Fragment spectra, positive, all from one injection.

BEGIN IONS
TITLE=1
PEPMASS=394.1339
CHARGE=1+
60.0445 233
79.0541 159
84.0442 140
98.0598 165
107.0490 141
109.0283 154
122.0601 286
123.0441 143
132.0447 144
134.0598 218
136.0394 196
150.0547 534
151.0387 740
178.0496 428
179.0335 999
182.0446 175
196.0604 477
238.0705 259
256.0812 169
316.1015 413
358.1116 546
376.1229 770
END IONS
Composition C15H24NO11+; not identified further. It comes off at 192 s.
Peaks:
- 60.0445 = C2H6NO+
- 79.0541 = C6H7+
- 84.0442 = C4H6NO+
- 98.0598 = C5H8NO+
- 107.0490 = C7H7O+
- 109.0283 = C6H5O2+
- 122.0601 = C7H8NO+
- 123.0441 = C7H7O2+
- 132.0447 = C8H6NO+
- 134.0598 = C8H8NO+
- 136.0394 = C7H6NO2+
- 150.0547 = C8H8NO2+
- 151.0387 = C8H7O3+
- 178.0496 = C9H8NO3+
- 179.0335 = C9H7O4+
- 182.0446 = C8H8NO4+
- 196.0604 = C9H10NO4+
- 256.0812 = C11H14NO6+
- 316.1015 = C13H18NO8+
- 358.1116 = C15H20NO9+
- 376.1229 = C15H22NO10+

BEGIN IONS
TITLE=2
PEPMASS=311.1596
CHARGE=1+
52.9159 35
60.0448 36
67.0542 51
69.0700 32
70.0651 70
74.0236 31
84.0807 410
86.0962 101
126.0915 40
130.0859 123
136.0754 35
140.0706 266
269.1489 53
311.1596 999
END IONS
Likely formula C15H22N2O5 ([M+H]+, ion C15H23N2O5+). It comes off at 200 s.
Peaks:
- 60.0448 = C2H6NO+
- 67.0542 = C5H7+
- 69.0700 = C5H9+
- 70.0651 = C4H8N+
- 74.0236 = C2H4NO2+
- 84.0807 = C5H10N+
- 86.0962 = C5H12N+
- 126.0915 = C7H12NO+
- 130.0859 = C6H12NO2+
- 136.0754 = C8H10NO+
- 140.0706 = C7H10NO2+
- 269.1489 = C13H21N2O4+
- 311.1596 = precursor

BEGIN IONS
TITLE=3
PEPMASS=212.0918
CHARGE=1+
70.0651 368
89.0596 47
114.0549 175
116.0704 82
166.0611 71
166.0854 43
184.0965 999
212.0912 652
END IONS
Composition C10H14NO4+; not identified further. It comes off at 199 s.
Peaks:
- 70.0651 = C4H8N+
- 89.0596 = C4H9O2+
- 114.0549 = C5H8NO2+
- 116.0704 = C5H10NO2+
- 166.0854 = C9H12NO2+
- 184.0965 = C9H14NO3+
- 212.0912 = precursor

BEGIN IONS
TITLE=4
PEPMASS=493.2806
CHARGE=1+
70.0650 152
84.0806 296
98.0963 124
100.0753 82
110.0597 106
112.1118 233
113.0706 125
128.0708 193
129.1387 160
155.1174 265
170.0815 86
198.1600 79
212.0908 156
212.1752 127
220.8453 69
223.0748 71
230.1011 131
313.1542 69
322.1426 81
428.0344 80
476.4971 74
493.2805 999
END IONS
Likely formula C28H36N4O4 ([M+H]+, ion C28H37N4O4+). It comes off at 197 s.
Ranked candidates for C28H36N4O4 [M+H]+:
- 0.50 O=C1C2c3cc(ccc3OC2c2ccc(O)cc2)C2CC(O)=NCCCN1CCCCNCCCN2
- 0.15 O=C1CC2NCCCNCCCCN(CCCN1)C(=O)C1c3c(cccc32)OC1c1ccc(O)cc1
- 0.03 O=C1CC2NCCCCNCCCN(CCCN1)C(=O)C1c3cc2ccc3OC1c1ccc(O)cc1
- 0.32 something else
Peaks:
- 70.0650 = C4H8N+
- 84.0806 = C5H10N+
- 98.0963 = C6H12N+
- 100.0753 = C5H10NO+
- 110.0597 = C6H8NO+
- 112.1118 = C7H14N+
- 113.0706 = C5H9N2O+
- 128.0708 = C6H10NO2+
- 129.1387 = C7H17N2+
- 155.1174 = C8H15N2O+
- 170.0815 = C8H12NO3+
- 198.1600 = C10H20N3O+
- 212.0908 = C10H14NO4+
- 212.1752 = C11H22N3O+
- 223.0748 = C15H11O2+
- 230.1011 = C8H14N4O4+•
- 313.1542 = C18H21N2O3+
- 322.1426 = C20H20NO3+
- 493.2805 = precursor

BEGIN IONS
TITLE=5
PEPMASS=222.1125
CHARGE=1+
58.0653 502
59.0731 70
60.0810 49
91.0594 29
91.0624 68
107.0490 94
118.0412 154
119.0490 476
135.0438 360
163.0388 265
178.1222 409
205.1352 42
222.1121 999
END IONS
Composition C12H16NO3+; not identified further. It comes off at 201 s.
Peaks:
- 58.0653 = C3H8N+
- 60.0810 = C3H10N+
- 107.0490 = C7H7O+
- 118.0412 = C8H6O+•
- 119.0490 = C8H7O+
- 135.0438 = C8H7O2+
- 163.0388 = C9H7O3+
- 178.1222 = C11H16NO+
- 222.1121 = precursor

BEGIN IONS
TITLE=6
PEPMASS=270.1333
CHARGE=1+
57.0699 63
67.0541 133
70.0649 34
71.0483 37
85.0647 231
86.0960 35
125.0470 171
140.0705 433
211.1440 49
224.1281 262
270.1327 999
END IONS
Likely formula C13H19NO5 ([M+H]+, ion C13H20NO5+). It comes off at 191 s.
Peaks:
- 57.0699 = C4H9+
- 67.0541 = C5H7+
- 70.0649 = C4H8N+
- 71.0483 = C4H7O+
- 85.0647 = C5H9O+
- 86.0960 = C5H12N+
- 125.0470 = C6H7NO2+•
- 140.0705 = C7H10NO2+
- 224.1281 = C12H18NO3+
- 270.1327 = precursor

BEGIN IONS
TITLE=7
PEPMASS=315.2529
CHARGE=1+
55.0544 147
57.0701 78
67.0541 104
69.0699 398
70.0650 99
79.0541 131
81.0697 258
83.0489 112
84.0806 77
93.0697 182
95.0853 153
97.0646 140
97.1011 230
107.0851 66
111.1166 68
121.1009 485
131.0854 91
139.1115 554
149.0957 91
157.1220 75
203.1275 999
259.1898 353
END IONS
C18H34O4, seen as [M+H]+. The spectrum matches Dibutyl sebacate, CCCCOC(=O)CCCCCCCCC(=O)OCCCC (MSI level 2). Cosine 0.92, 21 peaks. It comes off at 194 s.
Peaks:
- 55.0544 = C4H7+
- 57.0701 = C4H9+
- 67.0541 = C5H7+
- 69.0699 = C5H9+
- 79.0541 = C6H7+
- 81.0697 = C6H9+
- 83.0489 = C5H7O+
- 93.0697 = C7H9+
- 95.0853 = C7H11+
- 97.0646 = C6H9O+
- 97.1011 = C7H13+
- 107.0851 = C8H11+
- 111.1166 = C8H15+
- 121.1009 = C9H13+
- 131.0854 = C10H11+
- 139.1115 = C9H15O+
- 149.0957 = C10H13O+
- 157.1220 = C9H17O2+
- 203.1275 = C10H19O4+
- 259.1898 = C14H27O4+

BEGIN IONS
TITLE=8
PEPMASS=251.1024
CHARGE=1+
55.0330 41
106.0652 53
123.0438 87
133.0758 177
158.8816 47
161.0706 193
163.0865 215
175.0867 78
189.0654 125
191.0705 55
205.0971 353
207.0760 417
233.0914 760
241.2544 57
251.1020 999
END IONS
Composition C12H15N2O4+; not identified further. It comes off at 199 s.
Peaks:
- 106.0652 = C7H8N+
- 123.0438 = C7H7O2+
- 133.0758 = C8H9N2+
- 161.0706 = C9H9N2O+
- 163.0865 = C9H11N2O+
- 175.0867 = C10H11N2O+
- 189.0654 = C10H9N2O2+
- 191.0705 = C11H11O3+
- 205.0971 = C11H13N2O2+
- 207.0760 = C10H11N2O3+
- 233.0914 = C12H13N2O3+
- 251.1020 = precursor

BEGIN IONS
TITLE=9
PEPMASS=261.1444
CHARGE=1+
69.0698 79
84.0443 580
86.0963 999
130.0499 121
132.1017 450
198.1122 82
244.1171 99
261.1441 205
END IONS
[M+H]+, C11H20N2O5, CC(C)CC(NC(=O)CCC(N)C(=O)O)C(=O)O, gamma-Glutamylleucine [level 2] Stereochemistry is not determined. It comes off at 195 s.
Peaks:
- 84.0443 = C4H6NO+
- 86.0963 = C5H12N+
- 130.0499 = C5H8NO3+
- 132.1017 = C6H14NO2+
- 198.1122 = C10H16NO3+
- 244.1171 = C11H18NO5+
- 261.1441 = precursor

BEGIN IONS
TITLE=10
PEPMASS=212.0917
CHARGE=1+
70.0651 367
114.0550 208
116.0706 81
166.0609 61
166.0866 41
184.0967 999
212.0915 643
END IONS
Composition C10H14NO4+; not identified further. It comes off at 203 s.
Peaks:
- 70.0651 = C4H8N+
- 114.0550 = C5H8NO2+
- 116.0706 = C5H10NO2+
- 166.0866 = C9H12NO2+
- 184.0967 = C9H14NO3+
- 212.0915 = precursor

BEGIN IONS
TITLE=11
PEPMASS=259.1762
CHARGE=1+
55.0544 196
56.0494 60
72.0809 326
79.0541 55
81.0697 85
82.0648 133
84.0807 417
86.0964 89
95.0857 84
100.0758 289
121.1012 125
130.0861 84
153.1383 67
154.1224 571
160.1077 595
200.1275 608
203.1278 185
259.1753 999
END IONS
Likely formula C11H22N4O3 ([M+H]+, ion C11H23N4O3+). Class: Carboxylic acids and derivatives. It comes off at 193 s.
Ranked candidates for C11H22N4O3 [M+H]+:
- 0.18 CC(C)C(NC(=O)CCCCNC(=N)N)C(=O)O (in silico)
- 0.04 5-[5-(diaminomethylideneamino)pentanoylamino]pentanoic acid, NC(N)=NCCCCC(=O)NCCCCC(=O)O
- 0.78 something else
Peaks:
- 55.0544 = C4H7+
- 56.0494 = C3H6N+
- 72.0809 = C4H10N+
- 79.0541 = C6H7+
- 81.0697 = C6H9+
- 82.0648 = C5H8N+
- 84.0807 = C5H10N+
- 86.0964 = C5H12N+
- 95.0857 = C7H11+
- 100.0758 = C5H10NO+
- 121.1012 = C9H13+
- 130.0861 = C6H12NO2+
- 153.1383 = C9H17N2+
- 154.1224 = C9H16NO+
- 160.1077 = C6H14N3O2+
- 200.1275 = C10H18NO3+
- 259.1753 = precursor

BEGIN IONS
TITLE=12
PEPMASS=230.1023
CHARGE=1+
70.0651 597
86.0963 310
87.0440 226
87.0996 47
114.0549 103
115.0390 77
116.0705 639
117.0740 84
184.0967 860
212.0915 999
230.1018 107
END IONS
Likely formula C10H15NO5 ([M+H]+, ion C10H16NO5+). It comes off at 205 s.
Ranked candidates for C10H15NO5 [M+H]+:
- 0.16 1-(4-carboxybutanoyl)pyrrolidine-2-carboxylic acid, O=C(O)CCCC(=O)N1CCCC1C(=O)O
- 0.16 CC(CC(=O)O)C(=O)N1CCCC1C(=O)O
- 0.16 1-[(3R)-3-carboxybutanoyl]pyrrolidine-2-carboxylic acid, CC(CC(=O)N1CCCC1C(=O)O)C(=O)O
- 0.52 something else
Peaks:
- 70.0651 = C4H8N+
- 86.0963 = C5H12N+
- 87.0440 = C4H7O2+
- 114.0549 = C5H8NO2+
- 115.0390 = C5H7O3+
- 116.0705 = C5H10NO2+
- 184.0967 = C9H14NO3+
- 212.0915 = C10H14NO4+
- 230.1018 = precursor

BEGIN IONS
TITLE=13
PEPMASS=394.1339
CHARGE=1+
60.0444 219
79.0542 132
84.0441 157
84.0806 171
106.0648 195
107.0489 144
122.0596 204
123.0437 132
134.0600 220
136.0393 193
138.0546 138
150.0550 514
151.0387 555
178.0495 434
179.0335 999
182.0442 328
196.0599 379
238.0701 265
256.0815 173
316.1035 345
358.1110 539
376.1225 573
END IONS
Composition C15H24NO11+; not identified further. It comes off at 196 s.
Peaks:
- 60.0444 = C2H6NO+
- 79.0542 = C6H7+
- 84.0441 = C4H6NO+
- 84.0806 = C5H10N+
- 106.0648 = C7H8N+
- 107.0489 = C7H7O+
- 122.0596 = C7H8NO+
- 123.0437 = C7H7O2+
- 134.0600 = C8H8NO+
- 136.0393 = C7H6NO2+
- 138.0546 = C7H8NO2+
- 150.0550 = C8H8NO2+
- 151.0387 = C8H7O3+
- 178.0495 = C9H8NO3+
- 179.0335 = C9H7O4+
- 182.0442 = C8H8NO4+
- 196.0599 = C9H10NO4+
- 256.0815 = C11H14NO6+
- 316.1035 = C13H18NO8+
- 376.1225 = C15H22NO10+

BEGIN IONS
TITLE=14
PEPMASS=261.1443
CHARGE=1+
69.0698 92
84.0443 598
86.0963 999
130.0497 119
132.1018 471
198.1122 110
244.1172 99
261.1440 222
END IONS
Neutral formula C11H20N2O5 ([M+H]+); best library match gamma-Glutamylleucine, SMILES CC(C)CC(NC(=O)CCC(N)C(=O)O)C(=O)O. Regioisomers cannot be ruled out by MS2. It comes off at 198 s.
Peaks:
- 84.0443 = C4H6NO+
- 86.0963 = C5H12N+
- 130.0497 = C5H8NO3+
- 132.1018 = C6H14NO2+
- 198.1122 = C10H16NO3+
- 244.1172 = C11H18NO5+
- 261.1440 = precursor

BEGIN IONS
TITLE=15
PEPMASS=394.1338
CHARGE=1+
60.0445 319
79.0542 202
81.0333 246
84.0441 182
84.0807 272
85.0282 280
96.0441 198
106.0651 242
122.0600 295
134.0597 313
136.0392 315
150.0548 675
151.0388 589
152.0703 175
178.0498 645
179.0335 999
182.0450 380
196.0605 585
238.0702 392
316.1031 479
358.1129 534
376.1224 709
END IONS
Composition C15H24NO11+; not identified further. It comes off at 203 s.
Peaks:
- 60.0445 = C2H6NO+
- 79.0542 = C6H7+
- 81.0333 = C5H5O+
- 84.0441 = C4H6NO+
- 84.0807 = C5H10N+
- 85.0282 = C4H5O2+
- 96.0441 = C5H6NO+
- 106.0651 = C7H8N+
- 122.0600 = C7H8NO+
- 134.0597 = C8H8NO+
- 136.0392 = C7H6NO2+
- 150.0548 = C8H8NO2+
- 151.0388 = C8H7O3+
- 152.0703 = C8H10NO2+
- 178.0498 = C9H8NO3+
- 179.0335 = C9H7O4+
- 182.0450 = C8H8NO4+
- 196.0605 = C9H10NO4+
- 316.1031 = C13H18NO8+
- 358.1129 = C15H20NO9+
- 376.1224 = C15H22NO10+

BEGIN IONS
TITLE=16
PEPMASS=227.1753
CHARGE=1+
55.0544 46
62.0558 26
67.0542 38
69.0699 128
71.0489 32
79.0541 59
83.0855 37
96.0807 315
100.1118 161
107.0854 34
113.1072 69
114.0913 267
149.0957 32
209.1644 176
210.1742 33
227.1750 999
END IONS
Composition C12H23N2O2+; not identified further. It comes off at 192 s.
Peaks:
- 55.0544 = C4H7+
- 67.0542 = C5H7+
- 69.0699 = C5H9+
- 71.0489 = C4H7O+
- 79.0541 = C6H7+
- 83.0855 = C6H11+
- 96.0807 = C6H10N+
- 100.1118 = C6H14N+
- 107.0854 = C8H11+
- 113.1072 = C6H13N2+
- 114.0913 = C6H12NO+
- 149.0957 = C10H13O+
- 209.1644 = C12H21N2O+
- 227.1750 = precursor

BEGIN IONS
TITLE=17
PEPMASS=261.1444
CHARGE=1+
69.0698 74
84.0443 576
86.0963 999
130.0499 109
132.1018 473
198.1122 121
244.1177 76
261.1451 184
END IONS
gamma-Glutamylleucine, C11H20N2O5, [M+H]+, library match (level 2). SMILES N(C(=O)CCC(N)C(=O)O)C(CC(C)C)C(=O)O Regioisomers cannot be ruled out by MS2. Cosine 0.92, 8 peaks. It comes off at 191 s.
Peaks:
- 84.0443 = C4H6NO+
- 86.0963 = C5H12N+
- 130.0499 = C5H8NO3+
- 132.1018 = C6H14NO2+
- 198.1122 = C10H16NO3+
- 244.1177 = C11H18NO5+
- 261.1451 = precursor

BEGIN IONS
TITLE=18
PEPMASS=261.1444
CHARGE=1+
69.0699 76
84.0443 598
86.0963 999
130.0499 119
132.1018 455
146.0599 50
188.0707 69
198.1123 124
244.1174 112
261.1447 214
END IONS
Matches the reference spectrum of gamma-Glutamylleucine. Formula C11H20N2O5, ion [M+H]+, structure CC(C)CC(NC(=O)CCC(N)C(=O)O)C(=O)O. No standard was run, so an isomer is possible. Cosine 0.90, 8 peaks. It comes off at 201 s.
Peaks:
- 84.0443 = C4H6NO+
- 86.0963 = C5H12N+
- 130.0499 = C5H8NO3+
- 132.1018 = C6H14NO2+
- 198.1123 = C10H16NO3+
- 244.1174 = C11H18NO5+
- 261.1447 = precursor

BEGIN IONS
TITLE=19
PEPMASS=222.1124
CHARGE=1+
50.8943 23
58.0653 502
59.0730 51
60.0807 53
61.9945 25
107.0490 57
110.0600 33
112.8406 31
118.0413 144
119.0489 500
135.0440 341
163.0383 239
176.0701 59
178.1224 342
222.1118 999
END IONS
Composition C12H16NO3+; not identified further. It comes off at 193 s.
Peaks:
- 58.0653 = C3H8N+
- 60.0807 = C3H10N+
- 107.0490 = C7H7O+
- 110.0600 = C6H8NO+
- 118.0413 = C8H6O+•
- 119.0489 = C8H7O+
- 135.0440 = C8H7O2+
- 163.0383 = C9H7O3+
- 176.0701 = C10H10NO2+
- 178.1224 = C11H16NO+
- 222.1118 = precursor

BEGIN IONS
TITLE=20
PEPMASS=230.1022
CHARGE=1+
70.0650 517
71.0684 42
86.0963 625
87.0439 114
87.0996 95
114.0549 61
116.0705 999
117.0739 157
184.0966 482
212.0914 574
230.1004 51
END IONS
Likely formula C10H15NO5 ([M+H]+, ion C10H16NO5+). Class: Carboxylic acids and derivatives. It comes off at 202 s.
Ranked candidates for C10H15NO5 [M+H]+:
- 0.16 1-(4-carboxybutanoyl)pyrrolidine-2-carboxylic acid, O=C(O)CCCC(=O)N1CCCC1C(=O)O
- 0.16 CC(CC(=O)O)C(=O)N1CCCC1C(=O)O
- 0.16 1-[(3R)-3-carboxybutanoyl]pyrrolidine-2-carboxylic acid, CC(CC(=O)N1CCCC1C(=O)O)C(=O)O
- 0.52 something else
Peaks:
- 70.0650 = C4H8N+
- 86.0963 = C5H12N+
- 87.0439 = C4H7O2+
- 114.0549 = C5H8NO2+
- 116.0705 = C5H10NO2+
- 184.0966 = C9H14NO3+
- 212.0914 = C10H14NO4+
- 230.1004 = precursor

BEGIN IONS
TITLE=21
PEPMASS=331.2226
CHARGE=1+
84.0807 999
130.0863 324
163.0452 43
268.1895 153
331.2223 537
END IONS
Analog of Lys-C8:0 (CCCCCCCC(=O)NC(CCCCN)C(=O)O); mass difference +58.0055, +C2H2O2. Formula C16H30N2O5, [M+H]+. The link is tentative. It comes off at 204 s.
Peaks:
- 84.0807 = C5H10N+
- 130.0863 = C6H12NO2+
- 268.1895 = C15H26NO3+
- 331.2223 = precursor

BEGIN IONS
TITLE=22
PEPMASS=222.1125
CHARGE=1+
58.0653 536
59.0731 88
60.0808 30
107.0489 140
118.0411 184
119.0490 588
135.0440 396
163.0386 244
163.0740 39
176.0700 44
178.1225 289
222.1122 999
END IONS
Composition C12H16NO3+; not identified further. It comes off at 197 s.
Peaks:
- 58.0653 = C3H8N+
- 60.0808 = C3H10N+
- 107.0489 = C7H7O+
- 118.0411 = C8H6O+•
- 119.0490 = C8H7O+
- 135.0440 = C8H7O2+
- 163.0386 = C9H7O3+
- 176.0700 = C10H10NO2+
- 178.1225 = C11H16NO+
- 222.1122 = precursor

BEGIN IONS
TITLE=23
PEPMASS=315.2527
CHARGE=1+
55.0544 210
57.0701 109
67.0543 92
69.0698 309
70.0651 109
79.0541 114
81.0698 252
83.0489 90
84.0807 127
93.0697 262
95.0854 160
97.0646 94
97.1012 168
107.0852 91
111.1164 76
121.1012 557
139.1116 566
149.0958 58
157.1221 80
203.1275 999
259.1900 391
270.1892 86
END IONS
Level 2: Dibutyl sebacate | C18H34O4 | [M+H]+ | CCCCOC(=O)CCCCCCCCC(=O)OCCCC Stereochemistry is not determined. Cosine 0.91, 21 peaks. It comes off at 198 s.
Peaks:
- 55.0544 = C4H7+
- 57.0701 = C4H9+
- 67.0543 = C5H7+
- 69.0698 = C5H9+
- 79.0541 = C6H7+
- 81.0698 = C6H9+
- 83.0489 = C5H7O+
- 93.0697 = C7H9+
- 95.0854 = C7H11+
- 97.0646 = C6H9O+
- 97.1012 = C7H13+
- 107.0852 = C8H11+
- 111.1164 = C8H15+
- 121.1012 = C9H13+
- 139.1116 = C9H15O+
- 149.0958 = C10H13O+
- 157.1221 = C9H17O2+
- 203.1275 = C10H19O4+
- 259.1900 = C14H27O4+

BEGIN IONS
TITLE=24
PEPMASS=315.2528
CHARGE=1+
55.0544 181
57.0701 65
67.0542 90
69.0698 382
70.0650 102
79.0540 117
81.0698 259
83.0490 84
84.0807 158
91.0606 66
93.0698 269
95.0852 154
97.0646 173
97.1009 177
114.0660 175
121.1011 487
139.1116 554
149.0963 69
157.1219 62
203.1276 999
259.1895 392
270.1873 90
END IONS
Dibutyl sebacate, C18H34O4, [M+H]+, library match (level 2). SMILES C(C)CCOC(=O)CCCCCCCCC(=O)OCCCC. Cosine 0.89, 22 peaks. It comes off at 202 s.
Peaks:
- 55.0544 = C4H7+
- 57.0701 = C4H9+
- 67.0542 = C5H7+
- 69.0698 = C5H9+
- 79.0540 = C6H7+
- 81.0698 = C6H9+
- 83.0490 = C5H7O+
- 93.0698 = C7H9+
- 95.0852 = C7H11+
- 97.0646 = C6H9O+
- 97.1009 = C7H13+
- 121.1011 = C9H13+
- 139.1116 = C9H15O+
- 149.0963 = C10H13O+
- 157.1219 = C9H17O2+
- 203.1276 = C10H19O4+
- 259.1895 = C14H27O4+

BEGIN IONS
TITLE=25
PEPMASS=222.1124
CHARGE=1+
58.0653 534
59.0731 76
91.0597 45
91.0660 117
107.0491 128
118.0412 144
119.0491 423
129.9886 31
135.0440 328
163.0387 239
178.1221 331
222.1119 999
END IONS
Composition C12H16NO3+; not identified further. It comes off at 205 s.
Peaks:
- 58.0653 = C3H8N+
- 107.0491 = C7H7O+
- 118.0412 = C8H6O+•
- 119.0491 = C8H7O+
- 135.0440 = C8H7O2+
- 163.0387 = C9H7O3+
- 178.1221 = C11H16NO+
- 222.1119 = precursor

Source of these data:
Organism: Mus musculus
Instrument: Q Exactive
Sample: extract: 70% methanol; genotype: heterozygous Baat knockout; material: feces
Study: BAAT knockout mouse metabolome
